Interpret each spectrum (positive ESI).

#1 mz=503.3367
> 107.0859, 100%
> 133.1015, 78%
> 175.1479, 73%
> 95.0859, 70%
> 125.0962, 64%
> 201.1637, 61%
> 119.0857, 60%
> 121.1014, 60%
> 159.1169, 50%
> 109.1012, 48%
Formula C30H46O6, ion [M+H]+. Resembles ilexgeninA (CC1CCC2(C(=O)O)CCC3(C)C(=CCC4C5(C)CCC(O)C(C)(C(=O)O)C5CCC43C)C2C1(C)O) but not peak for peak; possibly an isomer. Observed at 4.2 min.
Assigned peaks: m/z 95.0859 C7H11+ | m/z 107.0859 C8H11+ | m/z 109.1012 C8H13+ | m/z 119.0857 C9H11+ | m/z 175.1479 C13H19+ | m/z 201.1637 C15H21+

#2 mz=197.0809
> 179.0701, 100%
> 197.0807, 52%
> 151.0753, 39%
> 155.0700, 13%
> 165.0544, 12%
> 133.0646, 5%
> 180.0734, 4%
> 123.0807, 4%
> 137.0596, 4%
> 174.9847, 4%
Neutral formula C10H12O4 ([M+H]+); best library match Xanthoxylin, SMILES COc1cc(O)c(C(C)=O)c(OC)c1. Isomers are not excluded. Observed at 4.2 min.
Assigned peaks: m/z 123.0807 C8H11O+ (loss of C2H2O3) | m/z 133.0646 C9H9O+ (loss of CH2O2 + H2O) | m/z 137.0596 C8H9O2+ (loss of C2H4O2) | m/z 151.0753 C9H11O2+ (loss of CH2O2) | m/z 155.0700 C8H11O3+ (loss of C2H2O) | m/z 179.0701 C10H11O3+ (loss of H2O) | m/z 197.0807 C10H13O4+ (precursor)

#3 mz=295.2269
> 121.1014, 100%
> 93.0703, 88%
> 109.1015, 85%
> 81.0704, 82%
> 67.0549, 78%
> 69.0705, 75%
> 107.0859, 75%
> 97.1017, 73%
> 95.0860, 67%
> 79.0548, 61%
Tentative: FA 18:3;O (C18H30O3, [M+H]+). Observed at 4.2 min.
Assigned peaks: m/z 67.0549 C5H7+ | m/z 69.0705 C5H9+ | m/z 79.0548 C6H7+ | m/z 81.0704 C6H9+ | m/z 93.0703 C7H9+ | m/z 95.0860 C7H11+ | m/z 97.1017 C7H13+ | m/z 107.0859 C8H11+ | m/z 109.1015 C8H13+

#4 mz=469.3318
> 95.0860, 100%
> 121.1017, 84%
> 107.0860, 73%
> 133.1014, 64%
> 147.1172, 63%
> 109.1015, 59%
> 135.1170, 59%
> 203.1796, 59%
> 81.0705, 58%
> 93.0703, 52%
[M+H]+ of C30H44O4; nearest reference C(=O)(O)C1(C)CCC2(C)CCC3(C)C(=C2C1)CC(=O)C1C2(C)CCC(=O)C(C)(C)C2CCC13C, or a close isomer. Observed at 4.3 min.
Assigned peaks: m/z 81.0705 C6H9+ | m/z 93.0703 C7H9+ | m/z 95.0860 C7H11+ | m/z 107.0860 C8H11+ | m/z 109.1015 C8H13+

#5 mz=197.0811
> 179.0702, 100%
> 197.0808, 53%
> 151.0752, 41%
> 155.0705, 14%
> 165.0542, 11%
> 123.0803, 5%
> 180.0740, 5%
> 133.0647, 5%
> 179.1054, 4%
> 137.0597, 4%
Putatively Xanthoxylin (C10H12O4, [M+H]+): COc1cc(O)c(C(C)=O)c(OC)c1 Isomers are not excluded. Observed at 4.4 min.
Assigned peaks: m/z 123.0803 C8H11O+ (loss of C2H2O3) | m/z 133.0647 C9H9O+ (loss of CH2O2 + H2O) | m/z 137.0597 C8H9O2+ (loss of C2H4O2) | m/z 151.0752 C9H11O2+ (loss of CH2O2) | m/z 155.0705 C8H11O3+ (loss of C2H2O) | m/z 179.0702 C10H11O3+ (loss of H2O) | m/z 197.0808 C10H13O4+ (precursor)

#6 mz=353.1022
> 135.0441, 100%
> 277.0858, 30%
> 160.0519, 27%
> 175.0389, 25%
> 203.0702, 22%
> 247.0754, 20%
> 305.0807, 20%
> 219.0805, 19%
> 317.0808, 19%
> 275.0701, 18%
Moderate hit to Savinin, O=C1OCC(Cc2ccc3c(c2)OCO3)C1=Cc1ccc2c(c1)OCO2; C20H16O6 as [M+H]+. The formula is firmer than the structure. Observed at 4.7 min.
Assigned peaks: m/z 135.0441 C8H7O2+ | m/z 160.0519 C10H8O2+• | m/z 175.0389 C10H7O3+ | m/z 219.0805 C16H11O+ | m/z 247.0754 C17H11O2+ | m/z 275.0701 C18H11O3+ (loss of C2H6O3) | m/z 277.0858 C18H13O3+ (loss of C2H4O3) | m/z 305.0807 C19H13O4+ (loss of CH4O2) | m/z 317.0808 C20H13O4+ (loss of 2 H2O)

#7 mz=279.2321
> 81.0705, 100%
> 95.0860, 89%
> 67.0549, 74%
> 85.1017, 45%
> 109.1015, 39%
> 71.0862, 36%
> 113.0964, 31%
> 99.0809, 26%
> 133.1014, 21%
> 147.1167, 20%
FA 18:2;O, C18H32O3, [M+H-H2O]+ (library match). Observed at 4.9 min.
Assigned peaks: m/z 67.0549 C5H7+ | m/z 71.0862 C5H11+ | m/z 81.0705 C6H9+ | m/z 85.1017 C6H13+ | m/z 95.0860 C7H11+ | m/z 99.0809 C6H11O+ | m/z 109.1015 C8H13+ | m/z 113.0964 C7H13O+

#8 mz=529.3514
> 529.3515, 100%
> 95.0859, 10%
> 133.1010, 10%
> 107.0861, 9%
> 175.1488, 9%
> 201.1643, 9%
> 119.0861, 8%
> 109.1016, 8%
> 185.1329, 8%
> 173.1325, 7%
Ion C32H49O6+; neutral C32H48O6, RDBE 9; structure open. Observed at 4.9 min.
Assigned peaks: m/z 95.0859 C7H11+ | m/z 107.0861 C8H11+ | m/z 109.1016 C8H13+ | m/z 119.0861 C9H11+ | m/z 173.1325 C13H17+ | m/z 175.1488 C13H19+ | m/z 185.1329 C14H17+ | m/z 201.1643 C15H21+ | m/z 529.3515 C32H49O6+ (precursor)

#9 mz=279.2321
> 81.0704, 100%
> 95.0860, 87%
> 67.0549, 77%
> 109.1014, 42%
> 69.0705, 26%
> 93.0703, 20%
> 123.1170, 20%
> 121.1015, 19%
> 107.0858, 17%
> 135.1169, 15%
Lipid FA 18:2;O (C18H32O3, [M+H-H2O]+), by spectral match. The places of the oxygens and of any double bond are not determined. Observed at 5.0 min.
Assigned peaks: m/z 67.0549 C5H7+ | m/z 69.0705 C5H9+ | m/z 81.0704 C6H9+ | m/z 93.0703 C7H9+ | m/z 95.0860 C7H11+ | m/z 107.0858 C8H11+ | m/z 109.1014 C8H13+

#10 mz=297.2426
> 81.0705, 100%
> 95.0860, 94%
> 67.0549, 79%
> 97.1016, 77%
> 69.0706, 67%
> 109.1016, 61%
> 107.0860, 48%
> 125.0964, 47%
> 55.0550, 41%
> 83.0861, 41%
[M+H]+ of FA 18:2;O, C18H32O3; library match, given at the level the spectrum supports. Only the carbons, unsaturation and extra oxygens of the chain are known. Observed at 5.0 min.
Assigned peaks: m/z 55.0550 C4H7+ | m/z 67.0549 C5H7+ | m/z 69.0706 C5H9+ | m/z 81.0705 C6H9+ | m/z 83.0861 C6H11+ | m/z 95.0860 C7H11+ | m/z 97.1016 C7H13+ | m/z 107.0860 C8H11+ | m/z 109.1016 C8H13+ | m/z 125.0964 C8H13O+

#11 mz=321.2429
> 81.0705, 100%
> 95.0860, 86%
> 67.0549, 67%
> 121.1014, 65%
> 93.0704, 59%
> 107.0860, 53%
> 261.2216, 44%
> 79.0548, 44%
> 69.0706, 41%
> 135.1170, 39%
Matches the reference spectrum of 5-(1,2,4a,5-tetramethyl-7-oxo-3,4,8,8a-tetrahydro-2H-naphthalen-1-yl)-3-methylpentanoic acid. Formula C20H32O3, ion [M+H]+, structure CC1=CC(=O)CC2C1(C)CCC(C)C2(C)CCC(C)CC(=O)O. Observed at 5.0 min.
Assigned peaks: m/z 67.0549 C5H7+ | m/z 69.0706 C5H9+ | m/z 79.0548 C6H7+ | m/z 81.0705 C6H9+ | m/z 93.0704 C7H9+ | m/z 95.0860 C7H11+ | m/z 107.0860 C8H11+

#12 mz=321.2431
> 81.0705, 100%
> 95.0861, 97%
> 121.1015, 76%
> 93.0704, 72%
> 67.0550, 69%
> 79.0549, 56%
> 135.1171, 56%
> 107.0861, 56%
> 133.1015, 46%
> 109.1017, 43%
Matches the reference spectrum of 5-(1,2,4a,5-tetramethyl-7-oxo-3,4,8,8a-tetrahydro-2H-naphthalen-1-yl)-3-methylpentanoic acid. Formula C20H32O3, ion [M+H]+, structure CC1=CC(=O)CC2C1(C)CCC(C)C2(C)CCC(C)CC(=O)O. No standard was run, so an isomer is possible. Observed at 5.0 min.
Assigned peaks: m/z 67.0550 C5H7+ | m/z 79.0549 C6H7+ | m/z 81.0705 C6H9+ | m/z 93.0704 C7H9+ | m/z 95.0861 C7H11+ | m/z 107.0861 C8H11+ | m/z 109.1017 C8H13+

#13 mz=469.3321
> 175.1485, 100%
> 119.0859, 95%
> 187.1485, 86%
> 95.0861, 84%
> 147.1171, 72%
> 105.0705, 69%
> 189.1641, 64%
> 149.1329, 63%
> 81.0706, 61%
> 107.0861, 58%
Level 3: C30H44O4 | [M+H]+ | C12=C3CC(=O)C4C5(C)CCC(=O)C(C)(C)C5CCC4(C)C3(C)CCC1(C)CCC(C)(C(=O)O)C2 or isomer. Observed at 5.1 min.
Assigned peaks: m/z 81.0706 C6H9+ | m/z 95.0861 C7H11+ | m/z 105.0705 C8H9+ | m/z 107.0861 C8H11+ | m/z 119.0859 C9H11+ | m/z 175.1485 C13H19+ | m/z 187.1485 C14H19+ | m/z 189.1641 C14H21+

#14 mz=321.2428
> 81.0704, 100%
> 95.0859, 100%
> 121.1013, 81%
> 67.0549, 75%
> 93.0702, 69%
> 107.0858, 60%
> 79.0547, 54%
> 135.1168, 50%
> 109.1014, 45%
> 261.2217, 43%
[M+H]+, C20H32O3, OC(=O)CC(C)CCC1(C)C(C)CCC2(C)C(C)=CC(=O)CC21, 5-(1,2,4a,5-tetramethyl-7-oxo-3,4,8,8a-tetrahydro-2H-naphthalen-1-yl)-3-methylpentanoic acid [level 2]. Observed at 5.1 min.
Assigned peaks: m/z 67.0549 C5H7+ | m/z 79.0547 C6H7+ | m/z 81.0704 C6H9+ | m/z 93.0702 C7H9+ | m/z 95.0859 C7H11+ | m/z 107.0858 C8H11+ | m/z 109.1014 C8H13+

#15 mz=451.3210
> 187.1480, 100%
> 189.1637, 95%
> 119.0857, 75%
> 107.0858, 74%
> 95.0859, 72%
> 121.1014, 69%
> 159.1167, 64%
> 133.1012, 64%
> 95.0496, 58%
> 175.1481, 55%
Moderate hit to Dysolenticin B, CC(C)=CC1C=C(C2CCC3(C)C4=CCC5C(C)(C)C(=O)CCC5(C)C4CCC23C)C(=O)O1; C30H42O3 as [M+H]+. The formula is firmer than the structure. Observed at 5.2 min.
Assigned peaks: m/z 107.0858 C8H11+ | m/z 119.0857 C9H11+ | m/z 175.1481 C13H19+ | m/z 187.1480 C14H19+ | m/z 189.1637 C14H21+

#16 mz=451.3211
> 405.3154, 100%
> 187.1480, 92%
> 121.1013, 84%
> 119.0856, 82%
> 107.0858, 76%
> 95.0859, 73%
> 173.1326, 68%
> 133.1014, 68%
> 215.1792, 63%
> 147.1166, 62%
Formula C30H42O3, ion [M+H]+. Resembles Dysolenticin B (CC(C)=CC1C=C(C2CCC3(C)C4=CCC5C(C)(C)C(=O)CCC5(C)C4CCC23C)C(=O)O1) but not peak for peak; possibly an isomer. Observed at 5.3 min.
Assigned peaks: m/z 107.0858 C8H11+ | m/z 119.0856 C9H11+ | m/z 173.1326 C13H17+ | m/z 187.1480 C14H19+ | m/z 215.1792 C16H23+ | m/z 405.3154 C29H41O+ (loss of CH2O2)

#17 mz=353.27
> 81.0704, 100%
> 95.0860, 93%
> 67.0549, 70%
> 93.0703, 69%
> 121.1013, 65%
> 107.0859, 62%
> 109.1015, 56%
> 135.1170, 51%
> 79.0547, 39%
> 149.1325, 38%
C21H36O4, seen as [M+H]+: MG 18:3. Double-bond position and branching are not determined. Observed at 5.3 min.
Assigned peaks: m/z 67.0549 C5H7+ | m/z 79.0547 C6H7+ | m/z 81.0704 C6H9+ | m/z 93.0703 C7H9+ | m/z 95.0860 C7H11+ | m/z 107.0859 C8H11+ | m/z 109.1015 C8H13+

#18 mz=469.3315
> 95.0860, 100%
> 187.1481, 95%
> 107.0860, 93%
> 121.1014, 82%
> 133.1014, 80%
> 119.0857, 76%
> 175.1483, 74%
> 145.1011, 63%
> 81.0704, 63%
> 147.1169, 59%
Level 3: C30H44O4 | [M+H]+ | CC1(C(=O)O)CCC2(C)CCC3(C)C(=C2C1)CC(=O)C1C2(C)CCC(=O)C(C)(C)C2CCC13C or isomer. Observed at 5.3 min.
Assigned peaks: m/z 81.0704 C6H9+ | m/z 95.0860 C7H11+ | m/z 107.0860 C8H11+ | m/z 119.0857 C9H11+ | m/z 175.1483 C13H19+ | m/z 187.1481 C14H19+

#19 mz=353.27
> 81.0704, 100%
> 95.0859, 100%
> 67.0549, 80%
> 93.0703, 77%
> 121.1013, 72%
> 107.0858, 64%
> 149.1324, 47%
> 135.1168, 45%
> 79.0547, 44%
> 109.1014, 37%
C21H36O4, seen as [M+H]+: MG 18:3. Observed at 5.3 min.
Assigned peaks: m/z 67.0549 C5H7+ | m/z 79.0547 C6H7+ | m/z 81.0704 C6H9+ | m/z 93.0703 C7H9+ | m/z 95.0859 C7H11+ | m/z 107.0858 C8H11+ | m/z 109.1014 C8H13+

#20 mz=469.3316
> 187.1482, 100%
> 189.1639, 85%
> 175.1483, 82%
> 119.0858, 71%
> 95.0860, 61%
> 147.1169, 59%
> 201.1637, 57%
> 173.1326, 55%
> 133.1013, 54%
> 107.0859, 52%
C30H44O4, [M+H]+: CC1(C(=O)O)CCC2(C)CCC3(C)C(=C2C1)CC(=O)C1C2(C)CCC(=O)C(C)(C)C2CCC13C or an isomer (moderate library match). Observed at 5.4 min.
Assigned peaks: m/z 95.0860 C7H11+ | m/z 107.0859 C8H11+ | m/z 119.0858 C9H11+ | m/z 173.1326 C13H17+ | m/z 175.1483 C13H19+ | m/z 187.1482 C14H19+ | m/z 189.1639 C14H21+

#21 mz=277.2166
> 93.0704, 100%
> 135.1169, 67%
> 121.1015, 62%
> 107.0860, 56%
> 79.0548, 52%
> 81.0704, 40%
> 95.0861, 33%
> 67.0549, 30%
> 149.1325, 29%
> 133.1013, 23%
FA 18:3;O, C18H30O3, [M+H-H2O]+ (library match). Only the carbons, unsaturation and extra oxygens of the chain are known. Observed at 5.4 min.
Assigned peaks: m/z 67.0549 C5H7+ | m/z 79.0548 C6H7+ | m/z 81.0704 C6H9+ | m/z 93.0704 C7H9+ | m/z 95.0861 C7H11+ | m/z 107.0860 C8H11+

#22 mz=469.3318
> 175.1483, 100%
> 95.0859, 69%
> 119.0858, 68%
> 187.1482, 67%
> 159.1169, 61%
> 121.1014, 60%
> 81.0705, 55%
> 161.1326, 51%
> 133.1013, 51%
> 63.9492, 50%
[M+H]+ of C30H44O4; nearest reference C12C(=O)CC3=C4CC(C)(C(=O)O)CCC4(C)CCC3(C)C1(C)CCC1C(C)(C)C(=O)CCC12C, or a close isomer. Observed at 5.4 min.
Assigned peaks: m/z 81.0705 C6H9+ | m/z 95.0859 C7H11+ | m/z 119.0858 C9H11+ | m/z 175.1483 C13H19+ | m/z 187.1482 C14H19+

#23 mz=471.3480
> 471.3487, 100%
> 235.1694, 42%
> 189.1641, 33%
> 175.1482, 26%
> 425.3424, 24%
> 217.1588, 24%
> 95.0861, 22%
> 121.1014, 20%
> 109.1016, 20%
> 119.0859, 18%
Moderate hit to enoxolone, CC1(C(=O)O)CCC2(C)CCC3(C)C(=CC(=O)C4C5(C)CCC(O)C(C)(C)C5CCC43C)C2C1; C30H46O4 as [M+H]+. The formula is firmer than the structure. Alternative with the same formula: CC1(C(=O)O)CCC2(C)CCC3(C)C(=C2C1)CC(=O)C1C2(C)CCC(O)C(C)(C)C2CCC13C. Observed at 5.5 min.
Assigned peaks: m/z 95.0861 C7H11+ | m/z 109.1016 C8H13+ | m/z 119.0859 C9H11+ | m/z 175.1482 C13H19+ | m/z 189.1641 C14H21+ | m/z 217.1588 C15H21O+ | m/z 235.1694 C15H23O2+ | m/z 425.3424 C29H45O2+ (loss of CH2O2) | m/z 471.3487 C30H47O4+ (precursor)

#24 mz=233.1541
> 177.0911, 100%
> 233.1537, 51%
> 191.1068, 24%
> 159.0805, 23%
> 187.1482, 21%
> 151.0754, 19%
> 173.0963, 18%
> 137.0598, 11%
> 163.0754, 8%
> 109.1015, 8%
C15H20O2, [M+H]+: 8a-methyl-3,5-dimethylidene-dodecahydronaphtho[2,3-b]furan-2-one or an isomer (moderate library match). C=C1C(=O)OC2CC3(C)CCCC(=C)C3CC12 The spectrum does not separate it from Atractylenolide II (C=C1CCCC2(C)CC3OC(=O)C(C)=C3CC12). Observed at 5.5 min.
Assigned peaks: m/z 109.1015 C8H13+ | m/z 137.0598 C8H9O2+ (loss of C7H12) | m/z 151.0754 C9H11O2+ (loss of C6H10) | m/z 159.0805 C11H11O+ (loss of C4H10O) | m/z 163.0754 C10H11O2+ (loss of C5H10) | m/z 173.0963 C12H13O+ (loss of C3H8O) | m/z 177.0911 C11H13O2+ (loss of C4H8) | m/z 187.1482 C14H19+ (loss of CH2O2) | m/z 191.1068 C12H15O2+ (loss of C3H6) | m/z 233.1537 C15H21O2+ (precursor)

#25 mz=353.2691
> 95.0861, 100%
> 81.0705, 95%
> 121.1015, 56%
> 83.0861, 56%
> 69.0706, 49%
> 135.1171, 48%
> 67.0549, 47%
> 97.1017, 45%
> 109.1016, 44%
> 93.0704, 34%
Level 3: C21H36O4 | [M+H]+ | MG 18:3 or isomer. Observed at 5.6 min.
Assigned peaks: m/z 67.0549 C5H7+ | m/z 69.0706 C5H9+ | m/z 81.0705 C6H9+ | m/z 83.0861 C6H11+ | m/z 93.0704 C7H9+ | m/z 95.0861 C7H11+ | m/z 97.1017 C7H13+ | m/z 109.1016 C8H13+

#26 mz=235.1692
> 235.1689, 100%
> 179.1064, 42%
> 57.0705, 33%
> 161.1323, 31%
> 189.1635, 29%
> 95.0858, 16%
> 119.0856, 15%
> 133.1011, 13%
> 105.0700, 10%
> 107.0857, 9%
Formula C15H22O2, ion [M+H]+. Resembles 2-[(2R,8S,8aR)-8,8a-dimethyl-2,3,5,6,7,8-hexahydro-1H-naphthalen-2-yl]prop-2-enoic acid (C(=C)(C(=O)O)C1CC=C2CCCC(C)C2(C)C1) but not peak for peak; possibly an isomer. Ambiguous: Valerenic acid (CC(=CC1CCC(C)C2CCC(C)=C12)C(=O)O) fits too. Observed at 5.6 min.
Assigned peaks: m/z 95.0858 C7H11+ | m/z 105.0700 C8H9+ | m/z 107.0857 C8H11+ | m/z 119.0856 C9H11+ | m/z 179.1064 C11H15O2+ (loss of C4H8) | m/z 189.1635 C14H21+ (loss of CH2O2) | m/z 235.1689 C15H23O2+ (precursor)

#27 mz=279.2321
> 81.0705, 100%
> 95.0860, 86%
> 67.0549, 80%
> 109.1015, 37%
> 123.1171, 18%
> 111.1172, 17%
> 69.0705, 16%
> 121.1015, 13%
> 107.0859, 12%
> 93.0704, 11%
[M+H-H2O]+ of FA 18:2;O, C18H32O3; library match, given at the level the spectrum supports. Observed at 5.6 min.
Assigned peaks: m/z 67.0549 C5H7+ | m/z 69.0705 C5H9+ | m/z 81.0705 C6H9+ | m/z 93.0704 C7H9+ | m/z 95.0860 C7H11+ | m/z 107.0859 C8H11+ | m/z 109.1015 C8H13+

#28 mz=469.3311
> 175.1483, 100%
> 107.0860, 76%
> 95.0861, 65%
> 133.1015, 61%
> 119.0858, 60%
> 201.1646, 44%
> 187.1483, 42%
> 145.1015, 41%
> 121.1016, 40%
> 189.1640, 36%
[M+H]+ of C30H44O4; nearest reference CC1(C(=O)O)CCC2(C)CCC3(C)C(=C2C1)CC(=O)C1C2(C)CCC(=O)C(C)(C)C2CCC13C, or a close isomer. Observed at 5.6 min.
Assigned peaks: m/z 95.0861 C7H11+ | m/z 107.0860 C8H11+ | m/z 119.0858 C9H11+ | m/z 175.1483 C13H19+ | m/z 187.1483 C14H19+ | m/z 189.1640 C14H21+

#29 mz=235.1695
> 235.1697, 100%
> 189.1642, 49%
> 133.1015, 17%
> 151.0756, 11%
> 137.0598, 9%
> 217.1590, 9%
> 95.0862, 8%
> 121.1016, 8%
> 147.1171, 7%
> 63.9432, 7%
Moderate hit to 2-[(2R,8S,8aR)-8,8a-dimethyl-2,3,5,6,7,8-hexahydro-1H-naphthalen-2-yl]prop-2-enoic acid, C=C(C(=O)O)C1CC=C2CCCC(C)C2(C)C1; C15H22O2 as [M+H]+. The formula is firmer than the structure. The isomer Valerenic acid (CC(=CC1CCC(C)C2CCC(C)=C12)C(=O)O) fits about as well. Observed at 5.7 min.
Assigned peaks: m/z 95.0862 C7H11+ | m/z 189.1642 C14H21+ (loss of CH2O2) | m/z 217.1590 C15H21O+ (loss of H2O) | m/z 235.1697 C15H23O2+ (precursor)

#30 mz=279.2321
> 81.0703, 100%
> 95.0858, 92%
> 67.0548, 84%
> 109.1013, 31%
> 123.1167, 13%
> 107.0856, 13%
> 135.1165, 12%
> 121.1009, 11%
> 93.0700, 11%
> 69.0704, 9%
C18H30O2, seen as [M+H]+: FA 18:3. The chain is known only by its carbons and double bonds. Observed at 5.7 min.
Assigned peaks: m/z 67.0548 C5H7+ | m/z 69.0704 C5H9+ | m/z 81.0703 C6H9+ | m/z 93.0700 C7H9+ | m/z 95.0858 C7H11+ | m/z 107.0856 C8H11+ | m/z 109.1013 C8H13+

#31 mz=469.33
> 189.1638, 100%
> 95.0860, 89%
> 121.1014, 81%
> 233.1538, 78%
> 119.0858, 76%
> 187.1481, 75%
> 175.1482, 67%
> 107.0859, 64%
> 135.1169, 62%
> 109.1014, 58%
C30H44O4, [M+H]+: CC1(C(=O)O)CCC2(C)CCC3(C)C(=C2C1)CC(=O)C1C2(C)CCC(=O)C(C)(C)C2CCC13C or an isomer (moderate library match). Observed at 5.8 min.
Assigned peaks: m/z 95.0860 C7H11+ | m/z 107.0859 C8H11+ | m/z 109.1014 C8H13+ | m/z 119.0858 C9H11+ | m/z 175.1482 C13H19+ | m/z 187.1481 C14H19+ | m/z 189.1638 C14H21+

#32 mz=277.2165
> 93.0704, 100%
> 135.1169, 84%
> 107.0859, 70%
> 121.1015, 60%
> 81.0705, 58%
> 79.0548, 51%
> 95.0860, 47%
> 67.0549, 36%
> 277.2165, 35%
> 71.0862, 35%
[M+H-H2O]+ of FA 18:3;O, C18H30O3; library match, given at the level the spectrum supports. Observed at 5.8 min.
Assigned peaks: m/z 67.0549 C5H7+ | m/z 79.0548 C6H7+ | m/z 81.0705 C6H9+ | m/z 93.0704 C7H9+ | m/z 95.0860 C7H11+ | m/z 107.0859 C8H11+ | m/z 277.2165 C18H29O2+ (precursor)

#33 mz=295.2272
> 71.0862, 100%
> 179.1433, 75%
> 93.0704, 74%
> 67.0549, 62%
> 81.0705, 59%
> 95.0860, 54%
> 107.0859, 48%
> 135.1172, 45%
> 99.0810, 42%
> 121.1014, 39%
C18H30O3, seen as [M+H]+: FA 18:3;O. Observed at 5.8 min.
Assigned peaks: m/z 67.0549 C5H7+ | m/z 71.0862 C5H11+ | m/z 81.0705 C6H9+ | m/z 93.0704 C7H9+ | m/z 95.0860 C7H11+ | m/z 99.0810 C6H11O+ | m/z 107.0859 C8H11+ | m/z 179.1433 C12H19O+

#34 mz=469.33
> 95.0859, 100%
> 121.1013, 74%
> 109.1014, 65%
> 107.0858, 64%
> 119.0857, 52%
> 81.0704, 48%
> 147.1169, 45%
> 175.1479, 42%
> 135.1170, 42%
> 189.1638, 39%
[M+H]+ of C30H44O4; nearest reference CC1(C(=O)O)CCC2(C)CCC3(C)C(=C2C1)CC(=O)C1C2(C)CCC(=O)C(C)(C)C2CCC13C, or a close isomer. Observed at 5.9 min.
Assigned peaks: m/z 81.0704 C6H9+ | m/z 95.0859 C7H11+ | m/z 107.0858 C8H11+ | m/z 109.1014 C8H13+ | m/z 119.0857 C9H11+ | m/z 175.1479 C13H19+ | m/z 189.1638 C14H21+

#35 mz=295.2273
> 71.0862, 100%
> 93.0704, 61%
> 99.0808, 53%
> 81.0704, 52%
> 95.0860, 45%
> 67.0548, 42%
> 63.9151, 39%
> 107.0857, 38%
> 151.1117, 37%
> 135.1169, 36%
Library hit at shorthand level: FA 18:3;O | C18H30O3 | [M+H]+. Observed at 5.9 min.
Assigned peaks: m/z 67.0548 C5H7+ | m/z 71.0862 C5H11+ | m/z 81.0704 C6H9+ | m/z 93.0704 C7H9+ | m/z 95.0860 C7H11+ | m/z 99.0808 C6H11O+ | m/z 107.0857 C8H11+ | m/z 151.1117 C10H15O+

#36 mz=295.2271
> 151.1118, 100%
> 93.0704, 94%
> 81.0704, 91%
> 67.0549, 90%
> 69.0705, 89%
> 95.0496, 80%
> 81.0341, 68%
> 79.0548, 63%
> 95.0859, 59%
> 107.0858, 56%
C18H30O3, seen as [M+H]+: FA 18:3;O. Observed at 6.0 min.
Assigned peaks: m/z 67.0549 C5H7+ | m/z 69.0705 C5H9+ | m/z 79.0548 C6H7+ | m/z 81.0341 C5H5O+ | m/z 81.0704 C6H9+ | m/z 93.0704 C7H9+ | m/z 95.0496 C6H7O+ | m/z 95.0859 C7H11+ | m/z 107.0858 C8H11+ | m/z 151.1118 C10H15O+

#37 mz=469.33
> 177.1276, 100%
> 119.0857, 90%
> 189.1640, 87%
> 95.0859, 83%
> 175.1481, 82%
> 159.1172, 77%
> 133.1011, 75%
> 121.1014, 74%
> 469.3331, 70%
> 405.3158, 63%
C30H44O4, [M+H]+: CC1(C(=O)O)CCC2(C)CCC3(C)C(=C2C1)CC(=O)C1C2(C)CCC(=O)C(C)(C)C2CCC13C or an isomer (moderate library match). Observed at 6.0 min.
Assigned peaks: m/z 95.0859 C7H11+ | m/z 119.0857 C9H11+ | m/z 175.1481 C13H19+ | m/z 177.1276 C12H17O+ | m/z 189.1640 C14H21+ | m/z 469.3331 C30H45O4+ (precursor)

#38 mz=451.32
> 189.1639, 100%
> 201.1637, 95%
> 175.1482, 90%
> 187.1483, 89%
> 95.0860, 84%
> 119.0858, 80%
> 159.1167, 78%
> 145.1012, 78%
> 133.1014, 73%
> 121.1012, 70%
Level 3: C30H42O3 | [M+H]+ | Dysolenticin B or isomer | CC(C)=CC1C=C(C2CCC3(C)C4=CCC5C(C)(C)C(=O)CCC5(C)C4CCC23C)C(=O)O1. Observed at 6.0 min.
Assigned peaks: m/z 119.0858 C9H11+ | m/z 175.1482 C13H19+ | m/z 187.1483 C14H19+ | m/z 189.1639 C14H21+ | m/z 201.1637 C15H21+

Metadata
Organism or sample type: Euphorbiaceae
Instrument: Q-Exactive Plus
Preparation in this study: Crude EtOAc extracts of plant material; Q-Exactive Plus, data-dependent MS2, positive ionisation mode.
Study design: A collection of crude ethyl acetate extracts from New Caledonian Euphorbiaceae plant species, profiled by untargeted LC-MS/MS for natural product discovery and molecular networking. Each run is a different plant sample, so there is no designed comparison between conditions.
Sample metadata: material: plant crude extract; setting: New Caledonia; method: Q-Exactive Plus, ddMS2, positive mode; extract: ethyl acetate
Dataset: New Caledonian Euphorbiaceae part1
